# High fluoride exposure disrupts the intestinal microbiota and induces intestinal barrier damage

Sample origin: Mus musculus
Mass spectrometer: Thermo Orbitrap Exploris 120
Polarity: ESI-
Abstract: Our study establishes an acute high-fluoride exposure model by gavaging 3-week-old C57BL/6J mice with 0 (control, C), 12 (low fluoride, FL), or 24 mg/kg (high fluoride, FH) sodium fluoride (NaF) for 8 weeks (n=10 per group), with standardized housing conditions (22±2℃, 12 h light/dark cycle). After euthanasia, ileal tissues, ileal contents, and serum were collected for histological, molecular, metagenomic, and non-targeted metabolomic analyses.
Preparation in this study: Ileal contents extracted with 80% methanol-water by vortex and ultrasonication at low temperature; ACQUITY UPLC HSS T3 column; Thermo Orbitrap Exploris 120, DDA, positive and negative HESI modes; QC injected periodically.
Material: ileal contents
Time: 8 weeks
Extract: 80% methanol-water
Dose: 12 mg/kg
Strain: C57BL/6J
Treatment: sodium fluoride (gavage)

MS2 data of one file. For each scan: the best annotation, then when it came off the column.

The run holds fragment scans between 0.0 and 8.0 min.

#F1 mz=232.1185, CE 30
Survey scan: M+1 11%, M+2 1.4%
mz 72.0453 intensity 4
mz 74.0246 intensity 96 = C2H4NO2- (loss of C8H14O3)
mz 116.0350 intensity 100 = C4H6NO3- (loss of C6H12O2)
mz 141.9361 intensity 3
mz 175.9412 intensity 3
mz 214.1079 intensity 4
mz 232.1182 intensity 24 = precursor
ID: Likely formula C10H19NO5 ([M-H]-, ion C10H18NO5-). (p = 1.00). RT = 2.5 min.
Candidates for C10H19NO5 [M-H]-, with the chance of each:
- O=C(O)CNC(=O)CC(O)CCCCCO (in silico): 0.05
- CC(O)CCCC(O)CC(=O)NCC(=O)O (in silico): 0.04
- CCCCC(O)C(O)CC(=O)NCC(=O)O (in silico): 0.03
- something else: 0.88

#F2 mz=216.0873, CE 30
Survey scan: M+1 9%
mz 74.0246 intensity 100 = C2H4NO2- (loss of C7H10O3)
mz 97.0656 intensity 49 = C6H9O- (loss of C3H5NO4)
mz 125.8728 intensity 56
mz 127.8702 intensity 11
mz 128.1080 intensity 8 = C7H14NO- (loss of C2O4)
mz 137.0244 intensity 7 = C7H5O3- (loss of C2H9NO2)
mz 141.0557 intensity 8 = C7H9O3- (loss of C2H5NO2)
mz 172.0978 intensity 9 = C8H14NO3- (loss of CO2)
mz 198.0769 intensity 15 = C9H12NO4- (loss of H2O)
mz 216.0875 intensity 97 = precursor
ID: Likely formula C9H15NO5 ([M-H]-, ion C9H14NO5-). Likely class: Carboxylic acids and derivatives. (p = 1.00). RT = 3.0 min.
Candidates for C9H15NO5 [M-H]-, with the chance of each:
- O=C(O)CCCCCC(=O)NCC(=O)O (in silico): 0.20
- something else: 0.80

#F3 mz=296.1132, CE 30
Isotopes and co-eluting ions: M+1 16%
mz 55.9436 intensity 3
mz 101.0244 intensity 12 = C4H5O3- (loss of C10H13NO3)
mz 147.0446 intensity 3
mz 164.0713 intensity 100 = C9H10NO2- (loss of C5H8O4)
mz 206.0822 intensity 5 = C11H12NO3- (loss of C3H6O3)
ID: Likely formula C14H19NO6 ([M-H]-, ion C14H18NO6-). (p = 0.97). RT = 2.1 min.
Candidates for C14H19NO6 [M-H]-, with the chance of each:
- O=C(O)C(Cc1ccccc1)NC1OC(CO)C(O)C1O: 0.25
- O=C(O)C(Cc1ccccc1)NCC(=O)C(O)C(O)CO: 0.15
- O=C(O)C(Cc1ccccc1)NCC1(O)OCC(O)C1O: 0.09
- O=C(O)C(Cc1ccccc1)NC1OCC(O)C(O)C1O (in silico): 0.04
- something else: 0.47

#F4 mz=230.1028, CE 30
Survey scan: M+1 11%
mz 74.0245 intensity 100 = C2H4NO2- (loss of C8H12O3)
mz 116.0349 intensity 63 = C4H6NO3- (loss of C6H10O2)
mz 185.8819 intensity 6
mz 185.9252 intensity 6
mz 187.1085 intensity 17
mz 230.1021 intensity 26 = precursor
ID: Likely formula C10H17NO5 ([M-H]-, ion C10H16NO5-). Likely class: Carboxylic acids and derivatives. (p = 0.90). RT = 2.5 min

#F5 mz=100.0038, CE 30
mz 41.9987 intensity 7 = CNO- (loss of C2H2O2)
mz 57.0347 intensity 9
mz 59.0137 intensity 15
mz 72.9930 intensity 100 = C2HO3- (loss of HCN)
mz 73.0294 intensity 44
mz 100.0037 intensity 16 = precursor
ID: Likely formula C3H3NO3 ([M-H]-, ion C3H2NO3-). (p = 0.99). RT = 2.2 min.
Candidates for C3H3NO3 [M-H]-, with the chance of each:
- 2-cyano-2-hydroxyacetic acid, N#CC(O)C(=O)O (in silico): 0.15
- [C-]#[N+]C(O)C(=O)O (in silico): 0.05
- something else: 0.80

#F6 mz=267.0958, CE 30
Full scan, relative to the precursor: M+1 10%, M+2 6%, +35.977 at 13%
mz 116.0723 intensity 4 = C5H10NO2- (loss of C5H6NNaO3)
mz 128.0346 intensity 5 = C5H6NO3- (loss of C5H10NNaO2)
mz 137.8985 intensity 4
mz 150.0174 intensity 5 = C5H5NNaO3- (loss of C5H11NO2)
mz 185.0931 intensity 10 = C8H13N2O3- (loss of C2H3NaO2)
mz 221.0909 intensity 5 = C9H14N2NaO3- (loss of CH2O2)
mz 221.9789 intensity 4
mz 223.1062 intensity 17 = C9H16N2NaO3- (loss of CO2)
mz 249.0852 intensity 30 = C10H14N2NaO4- (loss of H2O)
mz 267.0959 intensity 100 = precursor
ID: Ion formula C10H16N2NaO5-; adduct and structure open. Likely class: Carboxylic acids and derivatives. Another ion of the same compound would help confirm this. (p = 0.97). RT = 1.5 min

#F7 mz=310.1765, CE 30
mz 114.0558 intensity 100 = C5H8NO2- (loss of C10H16N2O2)
mz 124.0072 intensity 4
mz 179.0131 intensity 4
mz 180.0210 intensity 6
mz 195.1131 intensity 17 = C10H15N2O2- (loss of C5H9NO2)
mz 266.1857 intensity 19
mz 310.1749 intensity 17 = precursor
ID: Likely formula C15H25N3O4 ([M-H]-, ion C15H24N3O4-). (p = 0.99). RT = 3.0 min.
Candidates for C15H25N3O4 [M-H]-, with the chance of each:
- Val-pro-pro, CC(C)C(N)C(=O)N1CCCC1C(=O)N1CCCC1C(=O)O: 0.19
- CC1NC(=O)NC1CCCCCC(=O)N1CCCC1C(=O)O (in silico): 0.06
- Pro-Val-Pro, CC(C)C(NC(=O)C1CCCN1)C(=O)N1CCCC1C(=O)O: 0.05
- something else: 0.70

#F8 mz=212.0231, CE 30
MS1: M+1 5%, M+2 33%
mz 57.8887 intensity 6
mz 66.0059 intensity 6
mz 80.9650 intensity 100 = HO3S- (loss of C5H9NO3)
mz 136.9915 intensity 8 = C3H5O4S- (loss of C2H5NO2)
mz 152.0145 intensity 42
mz 165.0225 intensity 19
mz 168.8714 intensity 12
mz 212.0234 intensity 96 = precursor
ID: Likely formula C5H11NO6S ([M-H]-, ion C5H10NO6S-). (p = 0.99). RT = 1.4 min

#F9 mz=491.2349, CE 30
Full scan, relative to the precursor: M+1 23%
mz 116.0719 intensity 22 = C5H10NO2-
mz 128.0351 intensity 98 = C5H6NO3-
mz 209.0932 intensity 12 = C10H13N2O3-
mz 227.1030 intensity 25 = C10H15N2O4-
mz 245.1140 intensity 100 = C10H17N2O5-
mz 299.0320 intensity 84
mz 300.0341 intensity 10
mz 352.9523 intensity 11
mz 398.9545 intensity 8
mz 433.2630 intensity 50
ID: Ion formula C20H35N4O10-; adduct and structure open. Likely class: Carboxylic acids and derivatives. Another ion of the same compound would help confirm this. (p = 0.91). RT = 1.5 min

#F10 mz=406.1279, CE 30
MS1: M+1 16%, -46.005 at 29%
mz 111.0066 intensity 7
mz 128.0351 intensity 100 = C5H6NO3-
mz 148.0434 intensity 21 = C5H10NO2S-
mz 211.1287 intensity 7 = C7H19N2O5- (loss of C8H5NO3S)
mz 259.0751 intensity 55 = C10H15N2O4S- (loss of C5H9NO4)
mz 277.0849 intensity 12 = C10H17N2O5S- (loss of C5H7NO3)
mz 282.6925 intensity 9
mz 368.4411 intensity 7
ID: Ion formula C15H24N3O8S-; adduct and structure open. (p = 1.00). RT = 2.4 min

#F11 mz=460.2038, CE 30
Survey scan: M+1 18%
mz 130.0874 intensity 9 = C6H12NO2-
mz 170.0564 intensity 17 = C6H8N3O3-
mz 243.0075 intensity 3
mz 324.1194 intensity 100 = C14H18N3O6- (loss of C4H12N2O3)
mz 324.1683 intensity 4
mz 368.1440 intensity 5
mz 378.0414 intensity 4
mz 398.1660 intensity 14 = C16H24N5O7- (loss of C2H6O2)
mz 442.1955 intensity 9
ID: Likely formula C18H31N5O9 ([M-H]-, ion C18H30N5O9-). (p = 0.99). RT = 3.0 min

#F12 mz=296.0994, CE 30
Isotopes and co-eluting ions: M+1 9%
mz 150.0417 intensity 39 = C5H4N5O- (loss of C6H10O4)
mz 164.0577 intensity 3 = C6H6N5O- (loss of C5H8O4)
mz 206.0679 intensity 5 = C8H8N5O2- (loss of C3H6O3)
mz 264.0725 intensity 1
mz 296.0991 intensity 100 = precursor
ID: Ion formula C11H14N5O5-; adduct and structure open. (p = 1.00). RT = 1.4 min

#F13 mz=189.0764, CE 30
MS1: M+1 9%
mz 59.0137 intensity 20 = C2H3O2- (loss of C6H10O3)
mz 100.9532 intensity 9
mz 127.0762 intensity 75 = C7H11O2- (loss of CH2O3)
mz 129.0554 intensity 100 = C6H9O3- (loss of C2H4O2)
mz 143.8647 intensity 7
mz 144.9590 intensity 4
mz 160.8924 intensity 4
mz 161.8754 intensity 3
mz 171.0660 intensity 15 = C8H11O4- (loss of H2O)
mz 189.0764 intensity 43 = precursor
ID: Ion formula C8H13O5-; adduct and structure open. (p = 1.00). RT = 3.1 min

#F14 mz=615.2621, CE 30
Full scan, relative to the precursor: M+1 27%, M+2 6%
mz 313.1502 intensity 15
mz 367.1612 intensity 13
mz 424.1809 intensity 76 = C17H30NO11- (loss of C8H9N5O)
mz 481.2015 intensity 23
mz 523.2131 intensity 52 = C22H31N6O9- (loss of C3H8O3)
mz 541.2255 intensity 62 = C22H33N6O10- (loss of C3H6O2)
mz 553.2245 intensity 30 = C23H33N6O10- (loss of C2H6O2)
mz 571.2365 intensity 100 = C23H35N6O11- (loss of C2H4O)
mz 585.2511 intensity 23 = C24H37N6O11- (loss of CH2O)
mz 615.2608 intensity 64 = precursor
ID: Ion formula C25H39N6O12-; adduct and structure open. (p = 0.98). RT = 3.0 min

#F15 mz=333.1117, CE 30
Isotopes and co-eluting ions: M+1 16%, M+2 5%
mz 74.0246 intensity 22 = C2H4NO2-
mz 150.0921 intensity 5 = C9H12NO- (loss of C4H9NO5S)
mz 194.0818 intensity 33 = C10H12NO3- (loss of C3H9NO3S)
mz 212.0924 intensity 35 = C10H14NO4- (loss of C3H7NO2S)
mz 216.0687 intensity 3
mz 228.0695 intensity 62 = C10H14NO3S- (loss of C3H7NO3)
mz 246.0799 intensity 100 = C10H16NO4S- (loss of C3H5NO2)
mz 333.1117 intensity 54 = precursor
ID: Likely formula C13H22N2O6S ([M-H]-, ion C13H21N2O6S-). Likely class: Carboxylic acids and derivatives. (p = 0.95). RT = 1.9 min

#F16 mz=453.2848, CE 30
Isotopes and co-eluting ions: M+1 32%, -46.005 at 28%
mz 93.1075 intensity 4
mz 104.1308 intensity 4
mz 241.9280 intensity 4
mz 363.0269 intensity 6
mz 407.2791 intensity 100 = C24H39O5- (loss of CH2O2)
ID: Ion formula C25H41O7-; adduct and structure open. (p = 1.00). RT = 2.0 min

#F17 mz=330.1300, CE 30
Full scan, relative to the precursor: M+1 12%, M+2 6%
mz 109.0167 intensity 23 = C5H3NO2-•
mz 115.0510 intensity 100 = C4H7N2O2-
mz 116.0712 intensity 4 = C5H10NO2-
mz 152.0713 intensity 14 = C8H10NO2- (loss of C5H10N2O5)
mz 196.0610 intensity 86 = C9H10NO4- (loss of C4H10N2O3)
mz 196.0838 intensity 5
mz 213.0510 intensity 8 = C8H9N2O5- (loss of C5H11NO2)
mz 214.0725 intensity 6 = C9H12NO5- (loss of C4H8N2O2)
mz 219.8917 intensity 7
mz 221.8904 intensity 6
ID: Likely formula C13H21N3O7 ([M-H]-, ion C13H20N3O7-). (p = 0.99). RT = 3.0 min.
Candidates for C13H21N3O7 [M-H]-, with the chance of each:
- CC(NC=O)C(=O)NC(CC(=O)O)C(=O)NC(C(=O)O)C(C)C (in silico): 0.09
- CC(=O)NCC(=O)NC(CC(=O)O)C(=O)NC(C(=O)O)C(C)C (in silico): 0.03
- something else: 0.88

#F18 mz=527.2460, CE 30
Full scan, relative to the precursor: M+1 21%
mz 127.0516 intensity 5 = C5H7N2O2-
mz 129.0672 intensity 5 = C5H9N2O2-
mz 171.0775 intensity 15 = C7H11N2O3-
mz 230.9946 intensity 4
mz 257.1244 intensity 14
mz 329.1454 intensity 5 = C13H21N4O6- (loss of C9H14N2O3)
mz 353.1446 intensity 5
mz 439.2287 intensity 7
mz 483.2195 intensity 100 = C20H31N6O8- (loss of C2H4O)
mz 527.2467 intensity 21 = precursor
ID: Likely formula C22H36N6O9 ([M-H]-, ion C22H35N6O9-). (p = 0.97). RT = 3.0 min

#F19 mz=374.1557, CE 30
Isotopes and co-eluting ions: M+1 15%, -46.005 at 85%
mz 116.0716 intensity 13 = C5H10NO2-
mz 128.0350 intensity 100 = C5H6NO3-
mz 227.1034 intensity 20 = C10H15N2O4- (loss of C5H9NO4)
mz 239.0653 intensity 5
mz 245.1127 intensity 22
mz 267.1217 intensity 4
mz 338.1360 intensity 6
mz 343.8681 intensity 5
mz 356.1470 intensity 6
mz 374.1581 intensity 13 = precursor
ID: Ion formula C15H24N3O8-; adduct and structure open. (p = 1.00). RT = 2.4 min

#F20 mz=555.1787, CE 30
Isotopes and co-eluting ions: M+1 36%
mz 71.0428 intensity 8
mz 128.0351 intensity 100 = C5H6NO3-
mz 148.0438 intensity 27 = C5H10NO2S-
mz 149.0763 intensity 8
mz 176.2137 intensity 8
mz 186.8994 intensity 8
mz 241.0663 intensity 11
mz 259.0752 intensity 63
mz 277.0850 intensity 55
mz 335.9438 intensity 9
ID: Ion formula C20H35N4O10S2-; adduct and structure open. Likely class: Carboxylic acids and derivatives. Another ion of the same compound would help confirm this. (p = 0.94). RT = 1.6 min

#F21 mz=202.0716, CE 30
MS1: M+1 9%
mz 74.0247 intensity 100 = C2H4NO2- (loss of C6H8O3)
mz 83.0501 intensity 55 = C5H7O- (loss of C3H5NO4)
mz 114.0923 intensity 11 = C6H12NO- (loss of C2O4)
mz 127.0403 intensity 13 = C6H7O3- (loss of C2H5NO2)
mz 140.0712 intensity 7 = C7H10NO2- (loss of CH2O3)
mz 158.0818 intensity 7 = C7H12NO3- (loss of CO2)
mz 164.8358 intensity 29
mz 166.8324 intensity 7
mz 184.0609 intensity 18 = C8H10NO4- (loss of H2O)
mz 202.0716 intensity 63 = precursor
ID: Formula C8H13NO5, ion [M-H]-. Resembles Adipoylglycine (O=C(O)CCCCC(=O)NCC(=O)O) but not peak for peak; possibly an isomer. RT = 1.6 min

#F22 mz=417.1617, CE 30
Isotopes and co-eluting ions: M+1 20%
mz 114.0195 intensity 7 = C4H4NO3-
mz 116.0353 intensity 13 = C4H6NO3-
mz 130.0874 intensity 9 = C6H12NO2-
mz 166.0873 intensity 13 = C9H12NO2-
mz 170.0568 intensity 94 = C6H8N3O3-
mz 184.0976 intensity 14 = C9H14NO3-
mz 188.0671 intensity 29 = C6H10N3O4-
mz 210.0768 intensity 100 = C10H12NO4-
mz 228.0878 intensity 23 = C10H14NO5- (loss of C6H11N3O4)
mz 252.1232 intensity 6 = C13H18NO4- (loss of C3H7N3O5)
ID: Ion formula C16H25N4O9-; adduct and structure open. (p = 0.98). RT = 3.1 min

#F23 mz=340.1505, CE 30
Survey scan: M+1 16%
mz 114.0558 intensity 100 = C5H8NO2-
mz 179.2242 intensity 5
mz 181.0978 intensity 64 = C9H13N2O2- (loss of C6H9NO4)
mz 182.1004 intensity 4
mz 186.8559 intensity 10
mz 225.0873 intensity 97 = C10H13N2O4- (loss of C5H9NO2)
mz 296.1604 intensity 6 = C14H22N3O4- (loss of CO2)
mz 340.1514 intensity 10 = precursor
ID: Ion formula C15H22N3O6-; adduct and structure open. (p = 1.00). RT = 1.3 min

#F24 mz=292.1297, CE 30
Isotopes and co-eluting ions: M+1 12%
mz 73.0407 intensity 12 = C2H5N2O-
mz 126.0671 intensity 6 = C5H8N3O- (loss of C9H10O3)
mz 127.0509 intensity 17 = C5H7N2O2- (loss of C9H11NO2)
mz 144.0774 intensity 43 = C5H10N3O2- (loss of C9H8O2)
mz 147.0452 intensity 14 = C9H7O2- (loss of C5H11N3O2)
mz 164.0712 intensity 36 = C9H10NO2- (loss of C5H8N2O2)
mz 177.1026 intensity 4 = C10H13N2O- (loss of C4H5NO3)
mz 184.8113 intensity 3
mz 230.1301 intensity 6 = C13H16N3O- (loss of CH2O3)
mz 292.1293 intensity 100 = precursor
ID: Ion formula C14H18N3O4-; adduct and structure open. (p = 1.00). RT = 3.1 min

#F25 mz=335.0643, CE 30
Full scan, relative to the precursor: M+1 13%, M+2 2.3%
mz 78.9592 intensity 4 = O3P-
mz 110.9850 intensity 35 = CH4O4P-
mz 125.0354 intensity 100 = C5H5N2O2-
mz 209.0216 intensity 45 = C6H10O6P- (loss of C5H6N2O2)
mz 335.0637 intensity 22 = precursor
ID: Ion formula C11H16N2O8P-; adduct and structure open. (p = 1.00). RT = 1.3 min

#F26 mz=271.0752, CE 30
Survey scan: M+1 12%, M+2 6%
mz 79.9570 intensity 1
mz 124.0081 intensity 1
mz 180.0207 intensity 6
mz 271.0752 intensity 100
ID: Likely formula C11H16N2O4S ([M-H]-, ion C11H15N2O4S-). (p = 1.00). RT = 1.9 min.
Candidates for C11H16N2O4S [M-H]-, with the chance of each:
- NC(Cc1ccccc1)C(=O)NCCS(=O)(=O)O (in silico): 0.23
- something else: 0.77

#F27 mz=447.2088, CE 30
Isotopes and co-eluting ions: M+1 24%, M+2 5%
mz 105.9372 intensity 4
mz 113.0353 intensity 7 = C4H5N2O2-
mz 130.0871 intensity 100 = C6H12NO2-
mz 196.0722 intensity 9 = C8H10N3O3-
mz 227.1040 intensity 11 = C10H15N2O4-
mz 307.0440 intensity 4
mz 327.1664 intensity 33 = C14H23N4O5- (loss of C4H8O4)
mz 447.2097 intensity 7 = precursor
ID: Likely formula C18H32N4O9 ([M-H]-, ion C18H31N4O9-). (p = 0.99). RT = 2.0 min.
Candidates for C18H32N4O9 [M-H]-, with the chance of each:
- CC(=O)NC1C(NC(=O)CC(N)C(=O)NC(CC(C)C)C(=O)O)OC(CO)C(O)C1O (in silico): 0.09
- CCC(C)C(NC(=O)C(N)CC(=O)NC1OC(CO)C(O)C(O)C1NC(C)=O)C(=O)O (in silico): 0.04
- something else: 0.87

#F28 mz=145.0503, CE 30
mz 57.0346 intensity 27 = C3H5O- (loss of C3H4O3)
mz 59.0137 intensity 10 = C2H3O2- (loss of C4H6O2)
mz 83.0502 intensity 14 = C5H7O- (loss of CH2O3)
mz 99.0448 intensity 9 = C5H7O2- (loss of CH2O2)
mz 100.9533 intensity 21
mz 101.0606 intensity 29 = C5H9O2- (loss of CO2)
mz 101.9409 intensity 20
mz 127.0399 intensity 29 = C6H7O3- (loss of H2O)
mz 127.0508 intensity 9
mz 145.0499 intensity 100 = precursor
ID: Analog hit: 3-Hydroxyglutaric acid | O=C(O)CC(O)CC(=O)O | [M-H]- | delta -1.9793 | +CH2 -O. Likely C6H10O4, observed as [M-H]-. Treat the relationship as a lead only. RT = 1.3 min

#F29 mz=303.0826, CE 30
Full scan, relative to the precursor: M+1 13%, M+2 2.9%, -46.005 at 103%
mz 124.0401 intensity 10 = C6H6NO2- (loss of C5H9NO6)
mz 125.0354 intensity 24 = C5H5N2O2- (*n1cc(C)c(=O)[nH]c1=O)
mz 167.0457 intensity 23 = C7H7N2O3- (loss of C4H8O5)
mz 214.0712 intensity 6 = C9H12NO5- (loss of C2H3NO3)
mz 257.0771 intensity 100 = C10H13N2O6- (loss of CH2O2)
ID: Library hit: 5-Methyluridine; C10H14N2O6; [M+HCOO]-; Cc1cn(C2OC(CO)C(O)C2O)c(=O)[nH]c1=O. A positional isomer or stereoisomer could give the same spectrum. RT = 1.3 min

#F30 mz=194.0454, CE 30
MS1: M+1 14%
mz 74.0245 intensity 8 = C2H4NO2- (loss of C7H4O2)
mz 93.0344 intensity 40 = C6H5O- (loss of C3H3NO3)
mz 100.0038 intensity 100 = C3H2NO3- (loss of C6H6O)
mz 150.0556 intensity 14 = C8H8NO2- (loss of CO2)
mz 158.8459 intensity 13
mz 194.0465 intensity 11 = precursor
ID: Ion formula C9H8NO4-; adduct and structure open. Likely class: Carboxylic acids and derivatives. (p = 1.00). RT = 2.8 min

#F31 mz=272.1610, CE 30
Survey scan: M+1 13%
mz 80.9653 intensity 7
mz 116.0715 intensity 89 = C5H10NO2- (loss of C7H12N2O2)
mz 155.0823 intensity 15 = C7H11N2O2- (loss of C5H11NO2)
mz 171.1501 intensity 21 = C9H19N2O- (loss of C3H3NO3)
mz 228.1710 intensity 38 = C11H22N3O2- (loss of CO2)
mz 272.1609 intensity 100 = precursor
ID: Ion formula C12H22N3O4-; adduct and structure open. (p = 1.00). RT = 3.0 min

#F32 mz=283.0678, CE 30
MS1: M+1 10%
mz 61.9883 intensity 4
mz 167.0207 intensity 77 = C5H3N4O3- (loss of C5H8O3)
mz 283.0678 intensity 100 = precursor
ID: Ion formula C10H11N4O6-; adduct and structure open. (p = 0.97). RT = 1.8 min

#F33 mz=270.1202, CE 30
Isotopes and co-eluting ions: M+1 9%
mz 94.0268 intensity 8
mz 96.0202 intensity 22 = C3H2N3O- (loss of C7H14N2O3)
mz 98.0360 intensity 35 = C3H4N3O- (loss of C7H12N2O3)
mz 132.9948 intensity 9
mz 139.0258 intensity 10 = C4H3N4O2- (loss of C6H13NO2)
mz 140.1187 intensity 42 = C7H14N3- (loss of C3H2N2O4)
mz 166.0985 intensity 59 = C8H12N3O- (loss of C2H4N2O3)
mz 183.1243 intensity 100 = C8H15N4O- (loss of C2HNO3)
mz 227.1149 intensity 37 = C9H15N4O3- (loss of HNCO)
ID: Likely formula C10H17N5O4 ([M-H]-, ion C10H16N5O4-). (p = 0.96). RT = 1.5 min

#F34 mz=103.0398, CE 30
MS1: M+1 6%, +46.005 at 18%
mz 44.9980 intensity 6 = CHO2- (loss of C3H6O)
mz 56.9432 intensity 5
mz 57.0346 intensity 10 = C3H5O- (loss of CH2O2)
mz 58.9588 intensity 35
mz 59.0137 intensity 100 = C2H3O2- (loss of C2H4O)
mz 74.0245 intensity 3
mz 100.9327 intensity 3
mz 103.0398 intensity 76 = precursor
ID: Ion formula C4H7O3-; adduct and structure open. (p = 1.00). RT = 2.3 min

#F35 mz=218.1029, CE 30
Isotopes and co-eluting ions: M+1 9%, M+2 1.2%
mz 71.0137 intensity 11 = C3H3O2- (loss of C6H13NO3)
mz 88.0402 intensity 100 = C3H6NO2- (loss of C6H10O3)
mz 127.8699 intensity 6
mz 146.0819 intensity 60 = C6H12NO3- (loss of C3H4O2)
mz 218.1030 intensity 41 = precursor
ID: Ion formula C9H16NO5-; adduct and structure open. Likely class: Organooxygen compounds. (p = 1.00). RT = 2.2 min

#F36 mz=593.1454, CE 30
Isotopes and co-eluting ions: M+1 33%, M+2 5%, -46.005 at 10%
mz 218.9985 intensity 28 = C4H6ClF2N2O4-
mz 221.0138 intensity 22
mz 265.0037 intensity 73 = C5H8ClF2N2O6-
mz 323.0606 intensity 8
mz 338.0706 intensity 9 = C15H14ClFN3O3-
mz 367.0495 intensity 9
mz 382.0605 intensity 9
mz 384.0765 intensity 100
mz 385.0786 intensity 3
ID: Precursor ion composition C23H28ClF2N4O10-; no structure assigned. RT = 1.8 min
